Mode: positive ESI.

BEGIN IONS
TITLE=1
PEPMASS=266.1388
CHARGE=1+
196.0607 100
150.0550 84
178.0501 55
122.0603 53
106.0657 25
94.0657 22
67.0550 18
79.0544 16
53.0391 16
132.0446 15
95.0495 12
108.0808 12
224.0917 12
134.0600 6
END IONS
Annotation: Composition C14H20NO4+; not identified further. Confidence 1.00. It comes off at 1496 s.
Peak formulas, by exact mass: 224.0917 C11H14NO4+ (C3H6 lost) | 196.0607 C9H10NO4+ (C5H10 lost) | 178.0501 C9H8NO3+ (C5H12O lost) | 150.0550 C8H8NO2+ (C6H12O2 lost) | 134.0600 C8H8NO+ (C6H12O3 lost) | 132.0446 C8H6NO+ (C6H14O3 lost) | 122.0603 C7H8NO+ (C7H12O3 lost) | 108.0808 C7H10N+ (C7H10O4 lost) | 106.0657 C7H8N+ (C7H12O4 lost) | 95.0495 C6H7O+ (C8H13NO3 lost) | 94.0657 C6H8N+ (C8H12O4 lost) | 79.0544 C6H7+ (C8H13NO4 lost) | 67.0550 C5H7+ (C9H13NO4 lost) | 53.0391 C4H5+

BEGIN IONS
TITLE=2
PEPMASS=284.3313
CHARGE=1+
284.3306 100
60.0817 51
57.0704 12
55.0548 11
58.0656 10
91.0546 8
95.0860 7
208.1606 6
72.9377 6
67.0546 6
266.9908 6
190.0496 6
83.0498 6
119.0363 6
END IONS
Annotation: Composition C19H42N+; not identified further. Likely class: Organonitrogen compounds. Confidence 1.00. It comes off at 1508 s.
Peak formulas, by exact mass: 284.3306 C19H42N+ (precursor) | 60.0817 C3H10N+ | 58.0656 C3H8N+ | 57.0704 C4H9+ | 55.0548 C4H7+

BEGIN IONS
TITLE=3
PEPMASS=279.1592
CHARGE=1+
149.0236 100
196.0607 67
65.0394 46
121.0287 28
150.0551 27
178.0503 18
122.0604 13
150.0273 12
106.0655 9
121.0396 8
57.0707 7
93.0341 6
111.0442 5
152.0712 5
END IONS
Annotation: C16H23O4+; most likely C16H22O4 as [M+H]+. No structure assigned. Confidence 0.99. It comes off at 1530 s.
Peak formulas, by exact mass: 149.0236 C8H5O3+ (C8H18O lost) | 121.0287 C7H5O2+ (C9H18O2 lost) | 111.0442 C6H7O2+ (C10H16O2 lost) | 93.0341 C6H5O+ (C10H18O3 lost) | 65.0394 C5H5+ | 57.0707 C4H9+
Candidates for C16H22O4 [M+H]+, with the chance of each: 0.30 Dibutyl phthalate, CCCCOC(=O)c1ccccc1C(=O)OCCCC | 0.17 Octyl hydrogen phthalate, CCCCCCCCOC(=O)c1ccccc1C(=O)O | 0.06 Butyl isobutyl phthalate, CCCCOC(=O)c1ccccc1C(=O)OCC(C)C | 0.04 Diisobutyl phthalate, CC(C)COC(=O)c1ccccc1C(=O)OCC(C)C | 0.04 2-(2-methylheptoxycarbonyl)benzoic acid, CCCCCC(C)COC(=O)c1ccccc1C(=O)O | 0.39 other

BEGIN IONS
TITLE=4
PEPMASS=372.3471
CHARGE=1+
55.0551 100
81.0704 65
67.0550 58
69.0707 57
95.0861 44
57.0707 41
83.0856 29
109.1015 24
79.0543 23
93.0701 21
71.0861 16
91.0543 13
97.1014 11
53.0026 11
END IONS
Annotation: Composition C22H46NO3+; not identified further. Confidence 0.99. It comes off at 1535 s.
Peak formulas, by exact mass: 109.1015 C8H13+ | 97.1014 C7H13+ | 95.0861 C7H11+ | 93.0701 C7H9+ | 91.0543 C7H7+ | 83.0856 C6H11+ | 81.0704 C6H9+ | 79.0543 C6H7+ | 71.0861 C5H11+ | 69.0707 C5H9+ | 67.0550 C5H7+ | 57.0707 C4H9+ | 55.0551 C4H7+ | 53.0026 C3HO+

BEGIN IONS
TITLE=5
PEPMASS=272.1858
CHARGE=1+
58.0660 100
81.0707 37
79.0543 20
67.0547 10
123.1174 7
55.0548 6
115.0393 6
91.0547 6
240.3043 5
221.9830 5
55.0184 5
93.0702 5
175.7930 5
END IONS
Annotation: C14H26NO4+; most likely C14H25NO4 as [M+H]+. No structure assigned. Confidence 0.93. It comes off at 1535 s.
Peak formulas, by exact mass: 123.1174 C9H15+ (C5H11NO4 lost) | 115.0393 C5H7O3+ (C9H19NO lost) | 93.0702 C7H9+ (C7H17NO4 lost) | 91.0547 C7H7+ (C7H19NO4 lost) | 81.0707 C6H9+ (C8H17NO4 lost) | 79.0543 C6H7+ (C8H19NO4 lost) | 67.0547 C5H7+ | 58.0660 C3H8N+ | 55.0548 C4H7+ | 55.0184 C3H3O+
Candidates for C14H25NO4 [M+H]+, with the chance of each: 0.28 CC1(C)CC(OC(=O)CCCC(=O)O)CC(C)(C)N1 | 0.15 COC(=O)CCC(=O)OC1CC(C)(C)NC(C)(C)C1 | 0.09 CC(CC(=O)OC1CC(C)(C)NC(C)(C)C1)C(=O)O | 0.48 other

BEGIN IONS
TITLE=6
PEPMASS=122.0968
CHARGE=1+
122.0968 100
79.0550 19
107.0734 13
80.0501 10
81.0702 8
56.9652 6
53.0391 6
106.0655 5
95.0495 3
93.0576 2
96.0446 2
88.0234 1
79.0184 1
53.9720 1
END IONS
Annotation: Composition C8H12N+; not identified further. Confidence 1.00. It comes off at 1543 s.
Peak formulas, by exact mass: 122.0968 C8H12N+ (precursor) | 107.0734 C7H9N+• | 106.0655 C7H8N+ (CH4 lost) | 81.0702 C6H9+ (C2H3N lost) | 80.0501 C5H6N+ (C3H6 lost) | 79.0550 C6H7+ (C2H5N lost) | 53.0391 C4H5+ (C4H7N lost)

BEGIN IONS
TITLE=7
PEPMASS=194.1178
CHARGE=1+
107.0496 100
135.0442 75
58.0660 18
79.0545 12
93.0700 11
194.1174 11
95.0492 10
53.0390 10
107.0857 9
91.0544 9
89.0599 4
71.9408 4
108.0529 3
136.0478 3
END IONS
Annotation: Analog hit: 4-(Aminomethyl)benzoic acid | NCc1ccc(C(=O)O)cc1 | [M+H]+ | delta +42.0470 | +C3H6. Likely C11H15NO2, observed as [M+H]+. The link is tentative. It comes off at 1551 s.
Peak formulas, by exact mass: 194.1174 C11H16NO2+ (precursor) | 135.0442 C8H7O2+ (C3H9N lost) | 107.0857 C8H11+ (C3H5NO2 lost) | 107.0496 C7H7O+ (C4H9NO lost) | 95.0492 C6H7O+ (C5H9NO lost) | 93.0700 C7H9+ (C4H7NO2 lost) | 91.0544 C7H7+ (C4H9NO2 lost) | 79.0545 C6H7+ (C5H9NO2 lost) | 53.0390 C4H5+ (C7H11NO2 lost)

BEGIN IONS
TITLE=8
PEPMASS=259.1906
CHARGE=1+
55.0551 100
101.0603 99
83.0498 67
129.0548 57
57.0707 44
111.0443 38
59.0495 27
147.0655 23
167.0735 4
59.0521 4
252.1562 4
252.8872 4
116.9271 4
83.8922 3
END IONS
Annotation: C14H27O4+; most likely C14H26O4 as [M+H]+. No structure assigned. Confidence 0.99. It comes off at 1559 s.
Peak formulas, by exact mass: 147.0655 C6H11O4+ (C8H16 lost) | 129.0548 C6H9O3+ (C8H18O lost) | 111.0443 C6H7O2+ (C8H20O2 lost) | 101.0603 C5H9O2+ (C9H18O2 lost) | 83.0498 C5H7O+ (C9H20O3 lost) | 59.0495 C3H7O+ | 57.0707 C4H9+ | 55.0551 C4H7+
Candidates for C14H26O4 [M+H]+, with the chance of each: 0.47 Diisobutyl adipate, CC(C)COC(=O)CCCCC(=O)OCC(C)C | 0.10 dibutyladipate, CCCCOC(=O)CCCCC(=O)OCCCC | 0.43 other

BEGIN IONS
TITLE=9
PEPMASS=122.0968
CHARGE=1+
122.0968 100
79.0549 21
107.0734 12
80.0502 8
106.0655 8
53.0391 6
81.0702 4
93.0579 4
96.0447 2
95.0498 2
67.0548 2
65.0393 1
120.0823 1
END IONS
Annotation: C8H12N+; most likely C8H11N as [M+H]+. No structure assigned. Likely class: Pyridines and derivatives. Confidence 0.95. It comes off at 1564 s.
Peak formulas, by exact mass: 122.0968 C8H12N+ (precursor) | 107.0734 C7H9N+• | 106.0655 C7H8N+ (CH4 lost) | 93.0579 C6H7N+• | 81.0702 C6H9+ (C2H3N lost) | 80.0502 C5H6N+ (C3H6 lost) | 79.0549 C6H7+ (C2H5N lost) | 67.0548 C5H7+ (C3H5N lost) | 65.0393 C5H5+ (C3H7N lost) | 53.0391 C4H5+ (C4H7N lost)
Candidates for C8H11N [M+H]+, with the chance of each: 0.38 2,4,6-Trimethylpyridine, Cc1cc(C)nc(C)c1 | 0.06 2,3,6-trimethylpyridine, Cc1ccc(C)c(C)n1 | 0.56 other

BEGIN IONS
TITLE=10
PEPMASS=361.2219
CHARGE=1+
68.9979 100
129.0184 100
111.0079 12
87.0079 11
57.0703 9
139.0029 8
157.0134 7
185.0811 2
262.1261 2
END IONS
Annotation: [M+H]+ of Tributyl citrate (C18H32O7); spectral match. CCCCOC(=O)CC(O)(CC(=O)OCCCC)C(=O)OCCCC. It comes off at 1565 s.
Peak formulas, by exact mass: 185.0811 C9H13O4+ (C9H20O3 lost) | 157.0134 C6H5O5+ | 129.0184 C5H5O4+ | 111.0079 C5H3O3+ | 87.0079 C3H3O3+ | 68.9979 C3HO2+ | 57.0703 C4H9+

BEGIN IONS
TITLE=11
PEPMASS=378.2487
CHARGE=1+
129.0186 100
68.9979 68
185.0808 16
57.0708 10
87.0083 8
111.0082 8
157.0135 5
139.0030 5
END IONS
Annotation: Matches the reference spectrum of Tributyl citrate. Formula C18H32O7, ion [M+NH4]+, structure CCCCOC(=O)CC(O)(CC(=O)OCCCC)C(=O)OCCCC. It comes off at 1565 s.
Peak formulas, by exact mass: 185.0808 C9H13O4+ (C9H23NO3 lost) | 157.0135 C6H5O5+ | 129.0186 C5H5O4+ | 111.0082 C5H3O3+ | 87.0083 C3H3O3+ | 68.9979 C3HO2+ | 57.0708 C4H9+

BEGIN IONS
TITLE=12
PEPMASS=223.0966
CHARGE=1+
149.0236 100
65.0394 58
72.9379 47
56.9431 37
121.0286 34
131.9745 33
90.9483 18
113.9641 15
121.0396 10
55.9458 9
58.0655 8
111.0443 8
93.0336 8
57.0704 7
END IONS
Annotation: C12H15O4+; most likely C12H14O4 as [M+H]+. No structure assigned. Confidence 0.99. It comes off at 1566 s.
Peak formulas, by exact mass: 149.0236 C8H5O3+ (C4H10O lost) | 121.0286 C7H5O2+ (C5H10O2 lost) | 111.0443 C6H7O2+ (C6H8O2 lost) | 93.0336 C6H5O+ (C6H10O3 lost) | 65.0394 C5H5+ (C7H10O4 lost) | 57.0704 C4H9+ (C8H6O4 lost)

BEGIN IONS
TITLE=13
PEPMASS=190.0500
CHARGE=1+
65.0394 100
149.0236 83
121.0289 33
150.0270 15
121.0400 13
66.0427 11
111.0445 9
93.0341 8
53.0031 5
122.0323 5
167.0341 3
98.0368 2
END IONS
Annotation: Composition C10H8NO3+; not identified further. Confidence 0.99. It comes off at 1567 s.
Peak formulas, by exact mass: 149.0236 C8H5O3+ (C2H3N lost) | 121.0289 C7H5O2+ (C3H3NO lost) | 93.0341 C6H5O+ (C4H3NO2 lost) | 65.0394 C5H5+ (C5H3NO3 lost) | 53.0031 C3HO+ (C7H7NO2 lost)

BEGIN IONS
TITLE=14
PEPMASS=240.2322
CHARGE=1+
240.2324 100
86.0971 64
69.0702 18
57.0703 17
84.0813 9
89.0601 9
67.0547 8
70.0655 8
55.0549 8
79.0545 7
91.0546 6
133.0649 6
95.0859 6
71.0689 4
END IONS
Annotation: Composition C15H30NO+; not identified further. Confidence 1.00. It comes off at 1583 s.
Peak formulas, by exact mass: 240.2324 C15H30NO+ (precursor) | 95.0859 C7H11+ (C8H19NO lost) | 91.0546 C7H7+ (C8H23NO lost) | 86.0971 C5H12N+ (C10H18O lost) | 84.0813 C5H10N+ (C10H20O lost) | 79.0545 C6H7+ (C9H23NO lost) | 70.0655 C4H8N+ (C11H22O lost) | 69.0702 C5H9+ (C10H21NO lost) | 67.0547 C5H7+ (C10H23NO lost) | 57.0703 C4H9+ (C11H21NO lost) | 55.0549 C4H7+ (C11H23NO lost)

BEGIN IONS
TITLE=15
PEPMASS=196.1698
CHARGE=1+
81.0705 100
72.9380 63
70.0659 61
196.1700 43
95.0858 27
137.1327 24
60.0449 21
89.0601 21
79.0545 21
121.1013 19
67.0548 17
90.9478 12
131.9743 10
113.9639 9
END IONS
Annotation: Composition C12H22NO+; not identified further. Confidence 1.00. It comes off at 1585 s.
Peak formulas, by exact mass: 196.1700 C12H22NO+ (precursor) | 137.1327 C10H17+ (C2H5NO lost) | 121.1013 C9H13+ (C3H9NO lost) | 95.0858 C7H11+ (C5H11NO lost) | 81.0705 C6H9+ (C6H13NO lost) | 79.0545 C6H7+ (C6H15NO lost) | 70.0659 C4H8N+ (C8H14O lost) | 67.0548 C5H7+ (C7H15NO lost) | 60.0449 C2H6NO+ (C10H16 lost)
Candidates for C12H21NO [M+H]+, with the chance of each: 0.07 N-[(2E)-3,7-dimethylocta-2,6-dienyl]acetamide, CC(=O)NCC=C(C)CCC=C(C)C | 0.05 N-(2,3,3-trimethyl-2-bicyclo[2.2.1]heptanyl)acetamide, CC(=O)NC1(C)C2CCC(C2)C1(C)C | 0.88 other

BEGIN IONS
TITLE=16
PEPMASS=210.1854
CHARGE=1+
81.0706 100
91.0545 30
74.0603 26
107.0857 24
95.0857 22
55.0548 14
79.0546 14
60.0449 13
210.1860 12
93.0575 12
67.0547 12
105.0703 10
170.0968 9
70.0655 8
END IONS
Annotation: Composition C13H24NO+; not identified further. Confidence 0.99. It comes off at 1587 s.
Peak formulas, by exact mass: 210.1860 C13H24NO+ (precursor) | 107.0857 C8H11+ (C5H13NO lost) | 105.0703 C8H9+ (C5H15NO lost) | 95.0857 C7H11+ (C6H13NO lost) | 93.0575 C6H7N+• | 91.0545 C7H7+ (C6H17NO lost) | 81.0706 C6H9+ (C7H15NO lost) | 79.0546 C6H7+ (C7H17NO lost) | 74.0603 C3H8NO+ (C10H16 lost) | 70.0655 C4H8N+ (C9H16O lost) | 67.0547 C5H7+ (C8H17NO lost) | 60.0449 C2H6NO+ (C11H18 lost) | 55.0548 C4H7+ (C9H17NO lost)

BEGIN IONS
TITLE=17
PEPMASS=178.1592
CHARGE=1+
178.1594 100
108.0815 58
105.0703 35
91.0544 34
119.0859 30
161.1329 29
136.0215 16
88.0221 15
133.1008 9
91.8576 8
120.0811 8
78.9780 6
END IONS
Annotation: Composition C12H20N+; not identified further. Confidence 1.00. It comes off at 1599 s.
Peak formulas, by exact mass: 178.1594 C12H20N+ (precursor) | 161.1329 C12H17+ (NH3 lost) | 133.1008 C10H13+ (C2H7N lost) | 120.0811 C8H10N+ (C4H10 lost) | 119.0859 C9H11+ (C3H9N lost) | 108.0815 C7H10N+ (C5H10 lost) | 105.0703 C8H9+ (C4H11N lost) | 91.0544 C7H7+ (C5H13N lost)

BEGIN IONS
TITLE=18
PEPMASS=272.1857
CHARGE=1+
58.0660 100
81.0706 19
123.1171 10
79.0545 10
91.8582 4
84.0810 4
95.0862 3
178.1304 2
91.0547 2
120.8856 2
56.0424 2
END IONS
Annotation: C14H26NO4+; most likely C14H25NO4 as [M+H]+. No structure assigned. Confidence 0.94. It comes off at 1601 s.
Peak formulas, by exact mass: 123.1171 C9H15+ (C5H11NO4 lost) | 81.0706 C6H9+ (C8H17NO4 lost) | 79.0545 C6H7+ (C8H19NO4 lost) | 58.0660 C3H8N+
Candidates for C14H25NO4 [M+H]+, with the chance of each: 0.25 COC(=O)CCC(=O)OC1CC(C)(C)NC(C)(C)C1 | 0.23 CC1(C)CC(OC(=O)CCCC(=O)O)CC(C)(C)N1 | 0.04 CC(CC(=O)OC1CC(C)(C)NC(C)(C)C1)C(=O)O | 0.48 other

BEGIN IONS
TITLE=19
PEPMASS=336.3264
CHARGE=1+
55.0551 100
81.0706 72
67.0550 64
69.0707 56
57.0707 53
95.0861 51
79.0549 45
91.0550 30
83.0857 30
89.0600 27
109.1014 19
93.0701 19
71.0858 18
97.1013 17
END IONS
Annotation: Composition C22H42NO+; not identified further. Confidence 0.99. It comes off at 1604 s.
Peak formulas, by exact mass: 109.1014 C8H13+ | 97.1013 C7H13+ | 95.0861 C7H11+ | 93.0701 C7H9+ | 91.0550 C7H7+ | 83.0857 C6H11+ | 81.0706 C6H9+ | 79.0549 C6H7+ | 71.0858 C5H11+ | 69.0707 C5H9+ | 67.0550 C5H7+ | 57.0707 C4H9+ | 55.0551 C4H7+

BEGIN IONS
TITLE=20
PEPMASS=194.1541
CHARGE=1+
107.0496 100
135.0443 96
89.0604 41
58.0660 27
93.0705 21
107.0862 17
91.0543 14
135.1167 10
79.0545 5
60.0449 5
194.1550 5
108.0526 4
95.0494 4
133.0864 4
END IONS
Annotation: Composition C12H20NO+; not identified further. Confidence 0.97. It comes off at 1607 s.
Peak formulas, by exact mass: 194.1550 C12H20NO+ (precursor) | 135.1167 C10H15+ (C2H5NO lost) | 107.0862 C8H11+ (C4H9NO lost) | 107.0496 C7H7O+ (C5H13N lost) | 95.0494 C6H7O+ (C6H13N lost) | 93.0705 C7H9+ (C5H11NO lost) | 91.0543 C7H7+ (C5H13NO lost) | 79.0545 C6H7+ (C6H13NO lost) | 60.0449 C2H6NO+ (C10H14 lost) | 58.0660 C3H8N+ (C9H12O lost)

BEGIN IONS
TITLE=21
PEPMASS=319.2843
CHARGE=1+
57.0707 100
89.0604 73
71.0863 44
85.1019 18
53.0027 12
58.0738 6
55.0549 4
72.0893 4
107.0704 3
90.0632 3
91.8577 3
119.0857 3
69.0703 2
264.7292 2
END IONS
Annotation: C18H38O4, seen as [M+H]+. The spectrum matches Triethylene Glycol Monododecyl Ether, CCCCCCCCCCCCOCCOCCOCCO (MSI level 2). Branching and double-bond position are not determined by this spectrum. It comes off at 1613 s.
Peak formulas, by exact mass: 85.1019 C6H13+ | 71.0863 C5H11+ | 69.0703 C5H9+ | 57.0707 C4H9+

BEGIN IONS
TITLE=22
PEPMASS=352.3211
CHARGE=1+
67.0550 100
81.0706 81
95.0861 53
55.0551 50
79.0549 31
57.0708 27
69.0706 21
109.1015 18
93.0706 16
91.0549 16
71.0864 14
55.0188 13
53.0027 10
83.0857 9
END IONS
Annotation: Composition C22H42NO2+; not identified further. Confidence 0.99. It comes off at 1619 s.
Peak formulas, by exact mass: 109.1015 C8H13+ | 95.0861 C7H11+ | 93.0706 C7H9+ | 91.0549 C7H7+ | 83.0857 C6H11+ | 81.0706 C6H9+ | 79.0549 C6H7+ | 71.0864 C5H11+ | 69.0706 C5H9+ | 67.0550 C5H7+ | 57.0708 C4H9+ | 55.0551 C4H7+ | 55.0188 C3H3O+ | 53.0027 C3HO+

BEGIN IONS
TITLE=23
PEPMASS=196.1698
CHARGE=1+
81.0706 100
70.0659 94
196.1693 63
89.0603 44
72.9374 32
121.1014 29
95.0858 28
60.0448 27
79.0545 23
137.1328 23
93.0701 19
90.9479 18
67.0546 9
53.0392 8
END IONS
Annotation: Composition C12H22NO+; not identified further. Confidence 1.00. It comes off at 1620 s.
Peak formulas, by exact mass: 196.1693 C12H22NO+ (precursor) | 137.1328 C10H17+ (C2H5NO lost) | 121.1014 C9H13+ (C3H9NO lost) | 95.0858 C7H11+ (C5H11NO lost) | 93.0701 C7H9+ (C5H13NO lost) | 81.0706 C6H9+ (C6H13NO lost) | 79.0545 C6H7+ (C6H15NO lost) | 70.0659 C4H8N+ (C8H14O lost) | 67.0546 C5H7+ (C7H15NO lost) | 60.0448 C2H6NO+ (C10H16 lost) | 53.0392 C4H5+ (C8H17NO lost)
Candidates for C12H21NO [M+H]+, with the chance of each: 0.07 N-[(2E)-3,7-dimethylocta-2,6-dienyl]acetamide, CC(=O)NCC=C(C)CCC=C(C)C | 0.05 N-(2,3,3-trimethyl-2-bicyclo[2.2.1]heptanyl)acetamide, CC(=O)NC1(C)C2CCC(C2)C1(C)C | 0.88 other

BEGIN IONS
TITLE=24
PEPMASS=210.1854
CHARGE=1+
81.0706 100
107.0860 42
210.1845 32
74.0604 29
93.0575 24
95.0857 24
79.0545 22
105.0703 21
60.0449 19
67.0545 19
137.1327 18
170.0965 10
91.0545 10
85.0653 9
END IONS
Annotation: Composition C13H24NO+; not identified further. Confidence 0.99. It comes off at 1623 s.
Peak formulas, by exact mass: 210.1845 C13H24NO+ (precursor) | 137.1327 C10H17+ (C3H7NO lost) | 107.0860 C8H11+ (C5H13NO lost) | 105.0703 C8H9+ (C5H15NO lost) | 95.0857 C7H11+ (C6H13NO lost) | 93.0575 C6H7N+• | 91.0545 C7H7+ (C6H17NO lost) | 85.0653 C5H9O+ (C8H15N lost) | 81.0706 C6H9+ (C7H15NO lost) | 79.0545 C6H7+ (C7H17NO lost) | 74.0604 C3H8NO+ (C10H16 lost) | 67.0545 C5H7+ (C8H17NO lost) | 60.0449 C2H6NO+ (C11H18 lost)

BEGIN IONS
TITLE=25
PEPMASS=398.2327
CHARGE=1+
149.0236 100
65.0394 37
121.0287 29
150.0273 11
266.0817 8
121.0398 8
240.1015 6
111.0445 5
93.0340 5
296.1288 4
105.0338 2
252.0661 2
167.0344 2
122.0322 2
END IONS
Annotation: [M+H]+ of Diethylamino hydroxybenzoyl hexyl benzoate (C24H31NO4); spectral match. CCN(CC)c1ccc(C(=O)c2ccccc2C(=O)OCCCCCC)c(O)c1. It comes off at 1626 s.
Peak formulas, by exact mass: 296.1288 C18H18NO3+ (C6H14O lost) | 149.0236 C8H5O3+ | 121.0287 C7H5O2+ | 111.0445 C6H7O2+ | 93.0340 C6H5O+ | 65.0394 C5H5+

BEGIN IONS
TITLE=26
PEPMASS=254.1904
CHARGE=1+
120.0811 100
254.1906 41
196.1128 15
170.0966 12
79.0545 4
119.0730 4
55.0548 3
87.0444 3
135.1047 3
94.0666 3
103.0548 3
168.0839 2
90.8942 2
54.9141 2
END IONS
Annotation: Composition C18H24N+; not identified further. Confidence 1.00. It comes off at 1628 s.
Peak formulas, by exact mass: 254.1906 C18H24N+ (precursor) | 196.1128 C14H14N+ (C4H10 lost) | 170.0966 C12H12N+ (C6H12 lost) | 120.0811 C8H10N+ (C10H14 lost) | 79.0545 C6H7+ (C12H17N lost)

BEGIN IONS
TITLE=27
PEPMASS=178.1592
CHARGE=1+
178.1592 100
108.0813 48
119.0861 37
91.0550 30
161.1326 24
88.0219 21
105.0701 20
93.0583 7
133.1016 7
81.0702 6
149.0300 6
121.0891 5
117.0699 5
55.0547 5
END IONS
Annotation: C12H20N+; most likely C12H19N as [M+H]+. No structure assigned. Confidence 0.95. It comes off at 1632 s.
Peak formulas, by exact mass: 178.1592 C12H20N+ (precursor) | 161.1326 C12H17+ (NH3 lost) | 133.1016 C10H13+ (C2H7N lost) | 119.0861 C9H11+ (C3H9N lost) | 108.0813 C7H10N+ (C5H10 lost) | 105.0701 C8H9+ (C4H11N lost) | 91.0550 C7H7+ (C5H13N lost) | 81.0702 C6H9+ (C6H11N lost) | 55.0547 C4H7+ (C8H13N lost)

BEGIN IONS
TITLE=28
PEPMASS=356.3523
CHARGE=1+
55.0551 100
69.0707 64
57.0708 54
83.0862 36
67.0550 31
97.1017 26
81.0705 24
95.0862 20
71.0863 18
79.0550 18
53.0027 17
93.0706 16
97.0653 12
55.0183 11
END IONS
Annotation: Composition C22H46NO2+; not identified further. Confidence 0.99. It comes off at 1634 s.
Peak formulas, by exact mass: 97.1017 C7H13+ | 97.0653 C6H9O+ | 95.0862 C7H11+ | 93.0706 C7H9+ | 83.0862 C6H11+ | 81.0705 C6H9+ | 79.0550 C6H7+ | 71.0863 C5H11+ | 69.0707 C5H9+ | 67.0550 C5H7+ | 57.0708 C4H9+ | 55.0551 C4H7+ | 55.0183 C3H3O+ | 53.0027 C3HO+

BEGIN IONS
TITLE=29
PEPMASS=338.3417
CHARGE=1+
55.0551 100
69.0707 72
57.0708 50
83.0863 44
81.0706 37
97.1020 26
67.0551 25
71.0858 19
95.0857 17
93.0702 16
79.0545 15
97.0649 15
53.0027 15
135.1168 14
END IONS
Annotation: Composition C22H44NO+; not identified further. Likely class: Fatty Acyls. Confidence 1.00. It comes off at 1634 s.
Peak formulas, by exact mass: 135.1168 C10H15+ | 97.1020 C7H13+ | 97.0649 C6H9O+ | 95.0857 C7H11+ | 93.0702 C7H9+ | 83.0863 C6H11+ | 81.0706 C6H9+ | 79.0545 C6H7+ | 71.0858 C5H11+ | 69.0707 C5H9+ | 67.0551 C5H7+ | 57.0708 C4H9+ | 55.0551 C4H7+ | 53.0027 C3HO+

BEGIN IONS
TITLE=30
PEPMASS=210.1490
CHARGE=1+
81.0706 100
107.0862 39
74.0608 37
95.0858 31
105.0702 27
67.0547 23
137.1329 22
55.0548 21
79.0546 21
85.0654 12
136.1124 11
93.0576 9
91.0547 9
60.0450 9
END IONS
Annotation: Composition C12H20NO2+; not identified further. Confidence 1.00. It comes off at 1641 s.
Peak formulas, by exact mass: 137.1329 C10H17+ (C2H3NO2 lost) | 136.1124 C9H14N+ (C3H6O2 lost) | 107.0862 C8H11+ (C4H9NO2 lost) | 105.0702 C8H9+ (C4H11NO2 lost) | 95.0858 C7H11+ (C5H9NO2 lost) | 91.0547 C7H7+ (C5H13NO2 lost) | 85.0654 C5H9O+ (C7H11NO lost) | 81.0706 C6H9+ (C6H11NO2 lost) | 79.0546 C6H7+ (C6H13NO2 lost) | 74.0608 C3H8NO+ (C9H12O lost) | 67.0547 C5H7+ (C7H13NO2 lost) | 60.0450 C2H6NO+ (C10H14O lost) | 55.0548 C4H7+ (C8H13NO2 lost)

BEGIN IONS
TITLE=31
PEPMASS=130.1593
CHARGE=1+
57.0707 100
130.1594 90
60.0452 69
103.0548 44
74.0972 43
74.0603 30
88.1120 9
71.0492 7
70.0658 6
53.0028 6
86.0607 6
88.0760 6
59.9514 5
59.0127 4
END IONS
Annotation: Composition C8H20N+; not identified further. Confidence 0.98. It comes off at 1663 s.
Peak formulas, by exact mass: 130.1594 C8H20N+ (precursor) | 88.1120 C5H14N+ (C3H6 lost) | 74.0972 C4H12N+ (C4H8 lost) | 57.0707 C4H9+ (C4H11N lost)

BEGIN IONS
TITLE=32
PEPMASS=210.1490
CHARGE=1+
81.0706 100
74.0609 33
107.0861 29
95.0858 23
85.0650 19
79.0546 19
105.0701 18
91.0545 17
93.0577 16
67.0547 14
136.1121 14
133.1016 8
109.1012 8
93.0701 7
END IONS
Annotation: Composition C12H20NO2+; not identified further. Confidence 1.00. It comes off at 1678 s.
Peak formulas, by exact mass: 136.1121 C9H14N+ (C3H6O2 lost) | 133.1016 C10H13+ (C2H7NO2 lost) | 109.1012 C8H13+ (C4H7NO2 lost) | 107.0861 C8H11+ (C4H9NO2 lost) | 105.0701 C8H9+ (C4H11NO2 lost) | 95.0858 C7H11+ (C5H9NO2 lost) | 93.0701 C7H9+ (C5H11NO2 lost) | 93.0577 C6H7N+• | 91.0545 C7H7+ (C5H13NO2 lost) | 85.0650 C5H9O+ (C7H11NO lost) | 81.0706 C6H9+ (C6H11NO2 lost) | 79.0546 C6H7+ (C6H13NO2 lost) | 74.0609 C3H8NO+ (C9H12O lost) | 67.0547 C5H7+ (C7H13NO2 lost)

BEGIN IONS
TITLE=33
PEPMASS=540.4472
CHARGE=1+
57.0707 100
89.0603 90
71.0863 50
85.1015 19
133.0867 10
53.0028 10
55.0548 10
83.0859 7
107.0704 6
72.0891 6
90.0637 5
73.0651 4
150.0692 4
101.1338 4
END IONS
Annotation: C28H62NO8+; most likely C28H58O8 as [M+NH4]+. No structure assigned. Likely class: Organooxygen compounds. Confidence 0.94. It comes off at 1678 s.
Peak formulas, by exact mass: 107.0704 C4H11O3+ | 85.1015 C6H13+ | 83.0859 C6H11+ | 73.0651 C4H9O+ | 71.0863 C5H11+ | 57.0707 C4H9+ | 55.0548 C4H7+ | 53.0028 C3HO+
Candidates for C28H58O8 [M+NH4]+, with the chance of each: 0.48 CCCCCCCCCCCCCCOCCOCCOCCOCCOCCOCCOCCO | 0.52 other

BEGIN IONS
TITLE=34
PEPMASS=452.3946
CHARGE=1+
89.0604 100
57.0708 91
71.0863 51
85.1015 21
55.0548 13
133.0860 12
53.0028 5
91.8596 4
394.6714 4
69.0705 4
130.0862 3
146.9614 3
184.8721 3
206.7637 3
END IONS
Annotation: C24H54NO6+; most likely C24H50O6 as [M+NH4]+. No structure assigned. Confidence 0.95. It comes off at 1680 s.
Peak formulas, by exact mass: 85.1015 C6H13+ | 71.0863 C5H11+ | 57.0708 C4H9+ | 55.0548 C4H7+ | 53.0028 C3HO+
Candidates for C24H50O6 [M+NH4]+, with the chance of each: 0.46 CCCCCCCCCCCCCCOCCOCCOCCOCCOCCO | 0.54 other

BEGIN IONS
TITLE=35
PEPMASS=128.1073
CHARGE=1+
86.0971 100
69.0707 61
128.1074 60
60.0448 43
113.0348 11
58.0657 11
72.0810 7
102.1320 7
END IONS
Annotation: Composition C7H14NO+; not identified further. Confidence 0.99. It comes off at 1712 s.
Peak formulas, by exact mass: 128.1074 C7H14NO+ (precursor) | 86.0971 C5H12N+ (C2H2O lost) | 72.0810 C4H10N+ (C3H4O lost) | 69.0707 C5H9+ (C2H5NO lost) | 60.0448 C2H6NO+ (C5H8 lost) | 58.0657 C3H8N+ (C4H6O lost)
Candidates for C7H13NO [M+H]+, with the chance of each: 0.20 N-[(E)-pent-1-enyl]acetamide, CCCC=CNC(C)=O | 0.10 N-[(E)-pent-2-en-2-yl]acetamide, CCC=C(C)NC(C)=O | 0.70 other

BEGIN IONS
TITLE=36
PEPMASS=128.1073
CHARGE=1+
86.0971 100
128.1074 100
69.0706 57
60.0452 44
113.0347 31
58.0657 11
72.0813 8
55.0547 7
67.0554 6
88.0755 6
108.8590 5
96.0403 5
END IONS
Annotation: Composition C7H14NO+; not identified further. Confidence 0.99. It comes off at 1736 s.
Peak formulas, by exact mass: 128.1074 C7H14NO+ (precursor) | 88.0755 C4H10NO+ (C3H4 lost) | 86.0971 C5H12N+ (C2H2O lost) | 72.0813 C4H10N+ (C3H4O lost) | 69.0706 C5H9+ (C2H5NO lost) | 67.0554 C5H7+ (C2H7NO lost) | 60.0452 C2H6NO+ (C5H8 lost) | 58.0657 C3H8N+ (C4H6O lost) | 55.0547 C4H7+ (C3H7NO lost)
Candidates for C7H13NO [M+H]+, with the chance of each: 0.20 N-[(E)-pent-1-enyl]acetamide, CCCC=CNC(C)=O | 0.10 N-[(E)-pent-2-en-2-yl]acetamide, CCC=C(C)NC(C)=O | 0.70 other

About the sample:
Acquired on: Thermo-Fisher Q-Orbitrap MS/MS
Preparation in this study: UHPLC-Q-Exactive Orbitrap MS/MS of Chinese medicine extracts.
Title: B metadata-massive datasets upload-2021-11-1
